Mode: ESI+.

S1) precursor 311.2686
{"moz": [293.2569, 311.2675, 198.1851, 197.2002, 114.0913, 294.2538, 266.2571, 126.0943, 180.1737, 113.1066, 97.0646, 96.0812, 79.0551, 110.0678], "height": [100, 80, 78, 64, 63, 17, 14, 12, 12, 11, 11, 11, 11, 10], "assignment": ["C18H33N2O+", "precursor", "C12H24NO+", "C12H25N2+", "C6H12NO+", "", "", "", "C12H22N+", "C6H13N2+", "C6H9O+", "C6H10N+", "C6H7+", ""]}
ID: Best ion formula, uncertain: C18H35N2O2+. Eluted at 4.8 min.

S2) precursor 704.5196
{"moz": [563.4998, 564.5010, 294.2774, 565.5107, 97.1017, 151.1481, 95.0849, 352.2493, 327.2307, 313.2725, 211.1420, 566.5060, 143.1414, 107.0902], "height": [100, 67, 23, 20, 18, 18, 14, 12, 10, 10, 9, 9, 8, 8], "assignment": ["C36H67O4+", "C35H66NO4+", "C19H36NO+", "", "C7H13+", "C11H19+", "C7H11+", "C20H34NO4+", "", "C19H37O3+", "", "", "C9H19O+", ""]}
ID: PE 33:1, C38H74NO8P, [M+H]+; phosphatidylethanolamine by its class-specific fragments. Only the total of carbons and double bonds is known. Eluted at 8.2 min.

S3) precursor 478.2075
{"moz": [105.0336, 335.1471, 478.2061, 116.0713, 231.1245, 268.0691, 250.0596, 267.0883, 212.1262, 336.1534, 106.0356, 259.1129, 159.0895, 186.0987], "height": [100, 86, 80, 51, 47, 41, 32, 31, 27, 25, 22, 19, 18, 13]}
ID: No annotation. Eluted at 5.1 min.

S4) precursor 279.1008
{"moz": [167.0854, 195.0791, 178.0766, 177.0719, 165.0701, 205.0672, 152.0627, 223.0743, 166.0786, 194.0724, 179.0846, 224.1336, 224.0796, 149.0215], "height": [100, 92, 82, 49, 47, 44, 44, 39, 19, 19, 18, 18, 16, 15], "assignment": ["C13H11+", "C14H11O+", "", "C14H9+", "C13H9+", "C15H9O+", "", "C15H11O2+", "", "", "C14H11+", "", "", ""]}
ID: Composition C18H15O3+; not identified further. Eluted at 6.6 min.
Structure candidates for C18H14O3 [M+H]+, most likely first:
  2-ethoxy-3-phenylnaphthalene-1,4-dione, CCOC1=C(c2ccccc2)C(=O)c2ccccc2C1=O 28%
  not listed 72%

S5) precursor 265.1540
{"moz": [120.0808, 116.0711, 103.0543, 121.0849, 133.0632, 147.1128, 244.1632, 129.1018, 86.0972, 110.0705, 91.0550, 136.0795, 104.0605, 84.0807], "height": [100, 24, 24, 14, 12, 10, 9, 7, 7, 6, 5, 5, 4, 4], "assignment": ["C8H10N+", "C5H10NO2+", "C8H7+", "", "C9H9O+", "C6H15N2O2+", "", "C6H13N2O+", "C5H12N+", "", "C7H7+", "", "", "C5H10N+"]}
ID: C14H21N2O3+; most likely C14H20N2O3 as [M+H]+. No structure assigned. Eluted at 2.2 min.

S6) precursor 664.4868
{"moz": [523.4684, 524.4729, 299.2569, 525.4697, 225.2239, 268.2639, 109.1012, 207.2095, 622.0340, 97.1022, 123.1167, 495.4311, 662.7517, 125.1313], "height": [100, 38, 18, 16, 10, 9, 8, 6, 6, 6, 5, 4, 4, 4], "assignment": ["C33H63O4+", "", "C18H35O3+", "", "C15H29O+", "C17H34NO+", "C8H13+", "C15H27+", "", "C7H13+", "C9H15+", "", "", "C9H17+"]}
ID: Lipid PE 30:0 (C35H70NO8P, [M+H]+); chains and positions are not fixed. Eluted at 9.8 min.

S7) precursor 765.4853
{"moz": [244.1293, 229.1548, 440.2505, 530.2949, 169.1339, 245.1324, 213.1596, 310.2104, 155.0826, 215.1405, 326.2074, 712.4127, 230.1578, 427.2561], "height": [100, 87, 30, 25, 20, 20, 17, 17, 14, 14, 13, 13, 12, 10], "assignment": ["", "", "", "", "C9H17N2O+", "", "", "", "C7H11N2O2+", "C10H19N2O3+", "", "", "", ""]}
ID: C37H65N8O9+; most likely C37H64N8O9 as [M+H]+. No structure assigned. Eluted at 3.7 min.

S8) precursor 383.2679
{"moz": [192.1385, 119.0494, 193.1406, 110.0730, 120.0521, 100.0759, 222.0660, 267.0849, 240.0769], "height": [100, 30, 16, 4, 4, 3, 2, 2, 2], "assignment": ["C12H18NO+", "C8H7O+", "", "", "", "", "", "", ""]}
ID: Composition C24H35N2O2+; not identified further. Likely class: Benzene and substituted derivatives. Eluted at 4.8 min.

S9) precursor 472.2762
{"moz": [169.1337, 155.0817, 197.1288, 183.1490, 127.0863, 254.1492, 302.1701, 244.1306, 226.1558, 147.0759, 129.1024, 339.2369, 211.1453, 268.1658], "height": [100, 50, 38, 29, 25, 24, 24, 20, 20, 18, 16, 15, 14, 14], "assignment": ["C9H17N2O+", "C7H11N2O2+", "C10H17N2O2+", "C10H19N2O+", "C6H11N2O+", "C12H20N3O3+", "", "", "C11H20N3O2+", "C5H11N2O3+", "C6H13N2O+", "", "C11H19N2O2+", "C13H22N3O3+"]}
ID: C21H38N5O7+; most likely C21H37N5O7 as [M+H]+. No structure assigned. Eluted at 2.6 min.
Structure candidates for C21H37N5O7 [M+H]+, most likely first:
  CC(C)CC(N)C(=O)NCC(=O)N1CCCC1C(=O)NC(C(=O)NC(CO)C(=O)O)C(C)C (in silico) 5%
  CCC(C)C(N)C(=O)NCC(=O)N1CCCC1C(=O)NC(C(=O)NC(CO)C(=O)O)C(C)C (in silico) 5%
  not listed 90%

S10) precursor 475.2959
{"moz": [251.0465, 307.1087, 363.1698, 308.1115, 364.1747, 252.0503, 419.2325, 175.0143, 253.0479, 147.1167, 269.0564], "height": [100, 77, 66, 17, 16, 10, 5, 3, 2, 2, 2], "assignment": ["", "C16H20O4P+", "C20H28O4P+", "", "", "", "C24H36O4P+", "", "", "", ""]}
ID: C28H44O4P+; most likely C28H43O4P as [M+H]+. No structure assigned. Eluted at 8.1 min.
Structure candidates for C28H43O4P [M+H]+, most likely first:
  bis(2,4-ditert-butylphenyl) hydrogen phosphate, CC(C)(C)c1ccc(OP(=O)(O)Oc2ccc(C(C)(C)C)cc2C(C)(C)C)c(C(C)(C)C)c1 30%
  bis(2,6-ditert-butylphenyl) hydrogen phosphate, CC(C)(C)c1cccc(C(C)(C)C)c1OP(=O)(O)Oc1c(C(C)(C)C)cccc1C(C)(C)C 7%
  CC(C)(C)CC(C)(C)c1ccc(OP(=O)(O)Oc2ccc(C(C)(C)CC(C)(C)C)cc2)cc1 4%
  bis(3,5-ditert-butylphenyl) hydrogen phosphate, CC(C)(C)c1cc(OP(=O)(O)Oc2cc(C(C)(C)C)cc(C(C)(C)C)c2)cc(C(C)(C)C)c1 3%
  not listed 56%

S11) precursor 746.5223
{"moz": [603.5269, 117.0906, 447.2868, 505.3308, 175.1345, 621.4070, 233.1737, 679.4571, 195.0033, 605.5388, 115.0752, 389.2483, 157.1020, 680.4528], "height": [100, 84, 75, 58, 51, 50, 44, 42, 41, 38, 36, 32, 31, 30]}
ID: No confident match or formula. Eluted at 9.4 min.

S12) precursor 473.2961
{"moz": [215.1394, 243.1343, 86.0969, 231.1701, 197.1283, 216.1421, 102.0554, 244.1344, 129.1024, 183.1490, 229.1544, 170.1174, 244.1652, 120.0814], "height": [100, 68, 32, 30, 16, 12, 12, 10, 6, 6, 6, 6, 5, 5], "assignment": ["C10H19N2O3+", "C11H19N2O4+", "C5H12N+", "C11H23N2O3+", "C10H17N2O2+", "", "C4H8NO2+", "C15H18NO2+", "C6H13N2O+", "C10H19N2O+", "C11H21N2O3+", "C9H16NO2+", "C11H22N3O3+", "C8H10N+"]}
ID: C22H41N4O7+; most likely C22H40N4O7 as [M+H]+. No structure assigned. Eluted at 3.4 min.

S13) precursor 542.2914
{"moz": [244.1290, 147.0767, 186.0873, 299.1705, 245.1301, 227.1036, 168.0764, 282.1443, 230.1124, 226.1190, 158.0917, 130.0501, 197.1271, 141.0654], "height": [100, 29, 17, 14, 13, 10, 9, 9, 7, 7, 7, 6, 5, 5], "assignment": ["", "C5H11N2O3+", "C7H12N3O3+", "", "", "", "C7H10N3O2+", "", "", "C10H16N3O3+", "C6H12N3O2+", "C5H8NO3+", "", "C6H9N2O2+"]}
ID: C23H40N7O8+; most likely C23H39N7O8 as [M+H]+. No structure assigned. Likely class: Polypeptides. Eluted at 2.0 min.
Structure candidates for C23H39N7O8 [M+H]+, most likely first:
  CC(C)CC(NC(=O)CNC(=O)C(N)CCC(N)=O)C(=O)N1CCCC1C(=O)NC(CCC(N)=O)C(=O)O (in silico) 10%
  CCC(C)C(NC(=O)CNC(=O)C(N)CCC(N)=O)C(=O)N1CCCC1C(=O)NC(CCC(N)=O)C(=O)O (in silico) 3%
  not listed 87%

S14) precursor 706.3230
{"moz": [428.2144, 331.1616, 429.2161, 496.3129, 213.1236, 397.2446, 251.1217, 226.1190, 279.1158, 298.1762, 323.1703, 341.1822, 197.1284, 217.0828], "height": [100, 24, 21, 13, 13, 12, 10, 9, 8, 6, 5, 5, 5, 4], "assignment": ["", "", "", "", "C10H17N2O3+", "", "", "C10H16N3O3+", "", "", "", "", "C10H17N2O2+", ""]}
ID: C32H48N7O9S+; most likely C32H47N7O9S as [M+H]+. No structure assigned. Eluted at 3.1 min.
Structure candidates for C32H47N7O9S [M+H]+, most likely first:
  CSCCC(N)C(=O)NC(Cc1ccccc1)C(=O)N1CCCC1C(=O)N1CCCC1C(=O)NC(CCC(N)=O)C(=O)NC(CO)C(=O)O (in silico) 21%
  not listed 79%

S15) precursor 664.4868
{"moz": [523.4695, 524.4738, 622.0268, 525.4760, 268.2634, 111.1177, 109.1008, 125.1315, 95.0853, 269.2671, 207.2090, 137.1310, 83.0901, 299.2575], "height": [100, 34, 20, 13, 11, 10, 9, 8, 8, 7, 6, 6, 6, 5], "assignment": ["C33H63O4+", "", "", "", "C17H34NO+", "C8H15+", "C8H13+", "C9H17+", "C7H11+", "", "C15H27+", "C10H17+", "", "C18H35O3+"]}
ID: Lipid PE 30:0 (C35H70NO8P, [M+H]+); chains and positions are not fixed. Eluted at 9.1 min.

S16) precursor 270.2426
{"moz": [224.2362, 225.2396, 129.0721, 197.1007, 84.0472, 189.0227, 91.0541, 243.2304, 181.0976, 98.0947, 219.0829, 77.8760, 125.0748, 95.0612], "height": [100, 25, 17, 16, 13, 11, 10, 10, 10, 9, 9, 9, 9, 9], "assignment": ["C15H30N+", "", "", "", "", "", "C7H7+", "C15H31O2+", "", "C6H12N+", "", "", "", ""]}
ID: Composition C16H32NO2+; not identified further. Eluted at 5.3 min.

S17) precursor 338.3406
{"moz": [114.0921, 107.0850, 135.1163, 338.3408, 109.1011, 97.1003, 93.0700, 125.0960, 121.0997, 139.1114, 95.0846, 111.0808, 149.1318, 296.3314], "height": [100, 93, 92, 83, 79, 79, 78, 77, 68, 56, 55, 54, 51, 47], "assignment": ["C6H12NO+", "C8H11+", "C10H15+", "precursor", "C8H13+", "C7H13+", "C7H9+", "C8H13O+", "C9H13+", "C9H15O+", "C7H11+", "C7H11O+", "C11H17+", "C20H42N+"]}
ID: C22H44NO+; most likely C22H43NO as [M+H]+. No structure assigned. Eluted at 9.5 min.

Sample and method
Source given for the study: environmental samples
Acquired on: maXis
Preparation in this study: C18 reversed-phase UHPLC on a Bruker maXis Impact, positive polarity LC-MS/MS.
Setting: cave
Material: bacterial isolate
Data set: Cave Bacteria Metabolic Profiling
Accession: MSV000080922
